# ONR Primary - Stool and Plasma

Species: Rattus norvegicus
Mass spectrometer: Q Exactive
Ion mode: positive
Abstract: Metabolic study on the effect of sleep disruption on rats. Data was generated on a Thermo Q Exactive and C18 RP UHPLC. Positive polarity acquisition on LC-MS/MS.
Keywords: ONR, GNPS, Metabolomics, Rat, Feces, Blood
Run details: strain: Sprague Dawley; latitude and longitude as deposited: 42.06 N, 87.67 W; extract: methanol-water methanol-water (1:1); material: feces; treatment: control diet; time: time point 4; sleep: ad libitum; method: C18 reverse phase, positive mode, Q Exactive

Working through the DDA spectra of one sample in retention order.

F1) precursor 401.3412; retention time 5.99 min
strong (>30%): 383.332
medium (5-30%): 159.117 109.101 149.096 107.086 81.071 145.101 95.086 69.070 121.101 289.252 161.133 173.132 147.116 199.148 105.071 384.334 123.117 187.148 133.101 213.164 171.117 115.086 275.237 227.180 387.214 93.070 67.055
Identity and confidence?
Ion formula C27H45O2+; adduct and structure open.
Fragment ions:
  383.332: C27H43O+ loss of H2O
  289.252: C20H33O+ loss of C7H12O
  275.237: C19H31O+ loss of C8H14O
  227.180: C17H23+ loss of C10H22O2
  213.164: C16H21+ loss of C11H24O2
  199.148: C15H19+
  187.148: C14H19+
  173.132: C13H17+
  171.117: C13H15+
  161.133: C12H17+
  159.117: C12H15+
  149.096: C10H13O+
  147.116: C11H15+
  145.101: C11H13+
  133.101: C10H13+
  123.117: C9H15+
  121.101: C9H13+
  109.101: C8H13+
  107.086: C8H11+
  105.071: C8H9+
  95.086: C7H11+
  93.070: C7H9+
  81.071: C6H9+
  69.070: C5H9+
  67.055: C5H7+

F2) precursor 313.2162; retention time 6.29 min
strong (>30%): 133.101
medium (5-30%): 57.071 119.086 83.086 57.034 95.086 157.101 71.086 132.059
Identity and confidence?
Ion formula C21H29O2+; adduct and structure open.
Fragment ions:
  157.101: C12H13+ loss of C9H16O2
  133.101: C10H13+ loss of C11H16O2
  119.086: C9H11+ loss of C12H18O2
  95.086: C7H11+
  83.086: C6H11+
  71.086: C5H11+
  57.071: C4H9+
  57.034: C3H5O+
Ranked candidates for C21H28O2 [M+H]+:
  CC(=O)OC1CCC2C3CCc4cc(C)ccc4C3CCC12C, p=12%
  CC(=O)OC1CCC2C3CCc4c(C)cccc4C3CCC12C, p=8%
  not listed, p=80%

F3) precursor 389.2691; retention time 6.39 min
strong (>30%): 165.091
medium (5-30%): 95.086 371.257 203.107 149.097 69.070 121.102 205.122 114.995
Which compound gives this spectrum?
Ion formula C24H37O4+; adduct and structure open. Class: Prenol lipids.
Fragment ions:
  205.122: C13H17O2+ loss of C11H20O2
  203.107: C13H15O2+ loss of C11H22O2
  165.091: C10H13O2+
  149.097: C10H13O+
  121.102: C9H13+
  95.086: C7H11+
  69.070: C5H9+

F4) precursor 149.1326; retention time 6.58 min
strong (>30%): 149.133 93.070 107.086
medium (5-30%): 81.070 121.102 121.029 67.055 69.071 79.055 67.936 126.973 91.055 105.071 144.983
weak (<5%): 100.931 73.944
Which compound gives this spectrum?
Ion formula C11H17+; adduct and structure open.
Fragment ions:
  149.133: C11H17+ precursor
  121.102: C9H13+ loss of C2H4
  107.086: C8H11+ loss of C3H6
  105.071: C8H9+ loss of C3H8
  93.070: C7H9+ loss of C4H8
  91.055: C7H7+ loss of C4H10
  81.070: C6H9+ loss of C5H8
  79.055: C6H7+ loss of C5H10
  69.071: C5H9+ loss of C6H8
  67.055: C5H7+ loss of C6H10

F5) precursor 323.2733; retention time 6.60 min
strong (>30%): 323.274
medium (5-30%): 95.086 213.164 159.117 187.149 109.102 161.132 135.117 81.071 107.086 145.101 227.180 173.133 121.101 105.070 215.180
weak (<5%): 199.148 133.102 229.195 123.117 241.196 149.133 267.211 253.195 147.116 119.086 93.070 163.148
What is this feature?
Ion formula C24H35+; adduct and structure open.
Fragment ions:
  323.274: C24H35+ precursor
  267.211: C20H27+ loss of C4H8
  253.195: C19H25+ loss of C5H10
  241.196: C18H25+ loss of C6H10
  229.195: C17H25+ loss of C7H10
  227.180: C17H23+ loss of C7H12
  215.180: C16H23+ loss of C8H12
  213.164: C16H21+ loss of C8H14
  199.148: C15H19+ loss of C9H16
  187.149: C14H19+ loss of C10H16
  173.133: C13H17+ loss of C11H18
  163.148: C12H19+ loss of C12H16
  161.132: C12H17+ loss of C12H18
  159.117: C12H15+ loss of C12H20
  149.133: C11H17+ loss of C13H18
  145.101: C11H13+ loss of C13H22
  135.117: C10H15+ loss of C14H20
  133.102: C10H13+ loss of C14H22
  123.117: C9H15+
  121.101: C9H13+
  119.086: C9H11+
  109.102: C8H13+
  107.086: C8H11+
  105.070: C8H9+
  95.086: C7H11+
  93.070: C7H9+
  81.071: C6H9+

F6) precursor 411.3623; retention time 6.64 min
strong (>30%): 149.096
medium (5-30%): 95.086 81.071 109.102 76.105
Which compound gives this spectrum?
Ion formula probably C29H47O+.
Fragment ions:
  149.096: C10H13O+
  109.102: C8H13+
  95.086: C7H11+
  81.071: C6H9+

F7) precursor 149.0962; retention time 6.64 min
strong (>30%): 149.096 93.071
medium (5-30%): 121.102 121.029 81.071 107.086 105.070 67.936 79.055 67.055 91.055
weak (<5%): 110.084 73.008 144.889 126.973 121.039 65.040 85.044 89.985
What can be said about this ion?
Ion formula C10H13O+; adduct and structure open.
Fragment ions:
  149.096: C10H13O+ precursor
  121.102: C9H13+ loss of CO
  107.086: C8H11+ loss of C2H2O
  105.070: C8H9+ loss of C2H4O
  93.071: C7H9+ loss of C3H4O
  91.055: C7H7+ loss of C3H6O
  81.071: C6H9+ loss of C4H4O
  79.055: C6H7+ loss of C4H6O
  67.055: C5H7+ loss of C5H6O
  65.040: C5H5+ loss of C5H8O

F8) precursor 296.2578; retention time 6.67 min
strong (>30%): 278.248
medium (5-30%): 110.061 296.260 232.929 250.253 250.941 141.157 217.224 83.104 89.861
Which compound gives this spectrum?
Ion formula C18H34NO2+; adduct and structure open.
Fragment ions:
  296.260: C18H34NO2+ precursor
  278.248: C18H32NO+ loss of H2O
  250.253: C17H32N+ loss of CH2O2
  110.061: C6H8NO+ loss of C12H26O

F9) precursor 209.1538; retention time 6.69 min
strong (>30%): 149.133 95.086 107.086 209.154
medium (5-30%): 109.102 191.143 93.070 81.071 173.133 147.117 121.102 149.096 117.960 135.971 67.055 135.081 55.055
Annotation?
Ion formula C13H21O2+; adduct and structure open.
Fragment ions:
  209.154: C13H21O2+ precursor
  191.143: C13H19O+ loss of H2O
  173.133: C13H17+ loss of 2 H2O
  149.133: C11H17+ loss of C2H4O2
  149.096: C10H13O+ loss of C3H8O
  147.117: C11H15+ loss of C2H6O2
  135.081: C9H11O+ loss of C4H10O
  121.102: C9H13+ loss of C4H8O2
  109.102: C8H13+ loss of C5H8O2
  107.086: C8H11+ loss of C5H10O2
  95.086: C7H11+ loss of C6H10O2
  93.070: C7H9+ loss of C6H12O2
  81.071: C6H9+ loss of C7H12O2
  67.055: C5H7+ loss of C8H14O2
  55.055: C4H7+ loss of C9H14O2

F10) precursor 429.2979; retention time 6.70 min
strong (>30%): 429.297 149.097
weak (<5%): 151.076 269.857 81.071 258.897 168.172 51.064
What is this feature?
No confident match or formula.

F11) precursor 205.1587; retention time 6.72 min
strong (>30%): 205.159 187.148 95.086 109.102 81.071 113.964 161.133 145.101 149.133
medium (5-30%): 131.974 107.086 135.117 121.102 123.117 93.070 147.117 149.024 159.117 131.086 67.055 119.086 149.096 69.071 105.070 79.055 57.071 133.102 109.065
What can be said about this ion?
Ion formula C14H21O+; adduct and structure open.
Fragment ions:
  205.159: C14H21O+ precursor
  187.148: C14H19+ loss of H2O
  161.133: C12H17+ loss of C2H4O
  159.117: C12H15+ loss of C2H6O
  149.133: C11H17+ loss of C3H4O
  149.096: C10H13O+ loss of C4H8
  147.117: C11H15+ loss of C3H6O
  145.101: C11H13+ loss of C3H8O
  135.117: C10H15+ loss of C4H6O
  133.102: C10H13+ loss of C4H8O
  131.086: C10H11+ loss of C4H10O
  123.117: C9H15+ loss of C5H6O
  121.102: C9H13+ loss of C5H8O
  119.086: C9H11+ loss of C5H10O
  109.102: C8H13+ loss of C6H8O
  109.065: C7H9O+ loss of C7H12
  107.086: C8H11+ loss of C6H10O
  105.070: C8H9+ loss of C6H12O
  95.086: C7H11+ loss of C7H10O
  93.070: C7H9+ loss of C7H12O
  81.071: C6H9+ loss of C8H12O
  79.055: C6H7+ loss of C8H14O
  69.071: C5H9+ loss of C9H12O
  67.055: C5H7+ loss of C9H14O
  57.071: C4H9+ loss of C10H12O

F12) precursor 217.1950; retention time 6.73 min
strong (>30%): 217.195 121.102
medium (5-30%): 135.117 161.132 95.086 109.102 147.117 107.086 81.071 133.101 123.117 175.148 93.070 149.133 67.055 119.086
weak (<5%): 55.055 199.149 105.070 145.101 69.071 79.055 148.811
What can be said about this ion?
Ion formula C16H25+; adduct and structure open.
Fragment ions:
  217.195: C16H25+ precursor
  175.148: C13H19+ loss of C3H6
  161.132: C12H17+ loss of C4H8
  149.133: C11H17+ loss of C5H8
  147.117: C11H15+ loss of C5H10
  145.101: C11H13+ loss of C5H12
  135.117: C10H15+ loss of C6H10
  133.101: C10H13+ loss of C6H12
  123.117: C9H15+ loss of C7H10
  121.102: C9H13+ loss of C7H12
  119.086: C9H11+ loss of C7H14
  109.102: C8H13+ loss of C8H12
  107.086: C8H11+ loss of C8H14
  105.070: C8H9+ loss of C8H16
  95.086: C7H11+ loss of C9H14
  93.070: C7H9+ loss of C9H16
  81.071: C6H9+ loss of C10H16
  79.055: C6H7+ loss of C10H18
  69.071: C5H9+ loss of C11H16
  67.055: C5H7+ loss of C11H18
  55.055: C4H7+ loss of C12H18

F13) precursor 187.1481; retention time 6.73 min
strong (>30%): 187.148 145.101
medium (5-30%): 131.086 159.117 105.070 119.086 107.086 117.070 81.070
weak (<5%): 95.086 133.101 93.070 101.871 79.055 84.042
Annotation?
Ion formula C14H19+; adduct and structure open.
Fragment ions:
  187.148: C14H19+ precursor
  159.117: C12H15+ loss of C2H4
  145.101: C11H13+ loss of C3H6
  133.101: C10H13+ loss of C4H6
  131.086: C10H11+ loss of C4H8
  119.086: C9H11+ loss of C5H8
  117.070: C9H9+ loss of C5H10
  107.086: C8H11+ loss of C6H8
  105.070: C8H9+ loss of C6H10
  95.086: C7H11+ loss of C7H8
  93.070: C7H9+ loss of C7H10
  81.070: C6H9+ loss of C8H10
  79.055: C6H7+ loss of C8H12

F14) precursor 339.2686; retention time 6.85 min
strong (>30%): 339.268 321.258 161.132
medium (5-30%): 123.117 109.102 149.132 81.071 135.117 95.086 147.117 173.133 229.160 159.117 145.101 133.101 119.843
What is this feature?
Ion formula C24H35O+; adduct and structure open.
Fragment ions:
  339.268: C24H35O+ precursor
  321.258: C24H33+ loss of H2O
  229.160: C16H21O+ loss of C8H14
  173.133: C13H17+ loss of C11H18O
  161.132: C12H17+ loss of C12H18O
  159.117: C12H15+ loss of C12H20O
  149.132: C11H17+ loss of C13H18O
  147.117: C11H15+ loss of C13H20O
  145.101: C11H13+ loss of C13H22O
  135.117: C10H15+
  133.101: C10H13+
  123.117: C9H15+
  109.102: C8H13+
  95.086: C7H11+
  81.071: C6H9+

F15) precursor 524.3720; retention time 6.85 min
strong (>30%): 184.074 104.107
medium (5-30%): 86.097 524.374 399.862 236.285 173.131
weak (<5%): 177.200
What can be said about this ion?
[M+H]+ of LPC 18:0, C26H54NO7P (rule-based lipid annotation).
Fragment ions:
  524.374: C26H55NO7P+ precursor
  184.074: C5H15NO4P+
  104.107: C5H14NO+
  86.097: C5H12N+

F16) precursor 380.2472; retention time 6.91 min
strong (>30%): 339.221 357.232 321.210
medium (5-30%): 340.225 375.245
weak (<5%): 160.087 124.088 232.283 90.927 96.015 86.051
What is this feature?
No annotation.

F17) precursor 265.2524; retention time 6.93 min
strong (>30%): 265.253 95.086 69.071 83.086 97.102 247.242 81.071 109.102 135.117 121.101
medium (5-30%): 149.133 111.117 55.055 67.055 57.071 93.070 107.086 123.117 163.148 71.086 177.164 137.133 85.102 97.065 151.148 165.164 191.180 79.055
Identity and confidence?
C18H33O+; most likely C18H34O2 as [M+H-H2O]+. No structure assigned. Class: Fatty Acyls.
Fragment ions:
  265.253: C18H33O+ precursor
  247.242: C18H31+ loss of H2O
  191.180: C14H23+ loss of C4H10O
  177.164: C13H21+ loss of C5H12O
  165.164: C12H21+ loss of C6H12O
  163.148: C12H19+ loss of C6H14O
  151.148: C11H19+ loss of C7H14O
  149.133: C11H17+ loss of C7H16O
  137.133: C10H17+ loss of C8H16O
  135.117: C10H15+ loss of C8H18O
  123.117: C9H15+ loss of C9H18O
  121.101: C9H13+ loss of C9H20O
  111.117: C8H15+ loss of C10H18O
  109.102: C8H13+ loss of C10H20O
  107.086: C8H11+ loss of C10H22O
  97.102: C7H13+ loss of C11H20O
  97.065: C6H9O+ loss of C12H24
  95.086: C7H11+ loss of C11H22O
  93.070: C7H9+ loss of C11H24O
  85.102: C6H13+ loss of C12H20O
  83.086: C6H11+ loss of C12H22O
  81.071: C6H9+ loss of C12H24O
  79.055: C6H7+ loss of C12H26O
  71.086: C5H11+ loss of C13H22O
  69.071: C5H9+ loss of C13H24O
  67.055: C5H7+ loss of C13H26O
  57.071: C4H9+
  55.055: C4H7+

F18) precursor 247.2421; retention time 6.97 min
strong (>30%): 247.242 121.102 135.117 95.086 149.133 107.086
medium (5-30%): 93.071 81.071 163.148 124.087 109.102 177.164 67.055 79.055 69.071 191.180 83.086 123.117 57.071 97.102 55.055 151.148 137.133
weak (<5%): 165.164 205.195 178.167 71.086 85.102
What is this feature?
Ion formula C18H31+; adduct and structure open.
Fragment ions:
  247.242: C18H31+ precursor
  205.195: C15H25+ loss of C3H6
  191.180: C14H23+ loss of C4H8
  177.164: C13H21+ loss of C5H10
  165.164: C12H21+ loss of C6H10
  163.148: C12H19+ loss of C6H12
  151.148: C11H19+ loss of C7H12
  149.133: C11H17+ loss of C7H14
  137.133: C10H17+ loss of C8H14
  135.117: C10H15+ loss of C8H16
  123.117: C9H15+ loss of C9H16
  121.102: C9H13+ loss of C9H18
  109.102: C8H13+ loss of C10H18
  107.086: C8H11+ loss of C10H20
  97.102: C7H13+ loss of C11H18
  95.086: C7H11+ loss of C11H20
  93.071: C7H9+ loss of C11H22
  85.102: C6H13+ loss of C12H18
  83.086: C6H11+ loss of C12H20
  81.071: C6H9+ loss of C12H22
  79.055: C6H7+ loss of C12H24
  71.086: C5H11+ loss of C13H20
  69.071: C5H9+ loss of C13H22
  67.055: C5H7+ loss of C13H24
  57.071: C4H9+ loss of C14H22
  55.055: C4H7+ loss of C14H24

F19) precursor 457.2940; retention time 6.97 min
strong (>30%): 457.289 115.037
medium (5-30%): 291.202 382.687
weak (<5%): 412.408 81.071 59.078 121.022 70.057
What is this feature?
Not annotated.

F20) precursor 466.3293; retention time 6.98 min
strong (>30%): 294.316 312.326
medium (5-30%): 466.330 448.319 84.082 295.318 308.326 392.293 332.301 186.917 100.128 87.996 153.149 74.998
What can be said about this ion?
C23H49NO6P+; most likely C23H48NO6P as [M+H]+. No structure assigned. Class: Glycerophospholipids.
Fragment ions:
  466.330: C23H49NO6P+ precursor
  448.319: C23H47NO5P+ loss of H2O
  392.293: C20H43NO4P+ loss of C3H6O2
  312.326: C20H42NO+ loss of C3H7O5P
  294.316: C20H40N+ loss of C3H9O6P
  84.082: C5H10N+
Ranked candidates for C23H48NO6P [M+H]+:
  CCCCCCCCC=CCCCCCCCCNCCOP(=O)(O)OCC(O)CO (in silico), p=9%
  not listed, p=91%
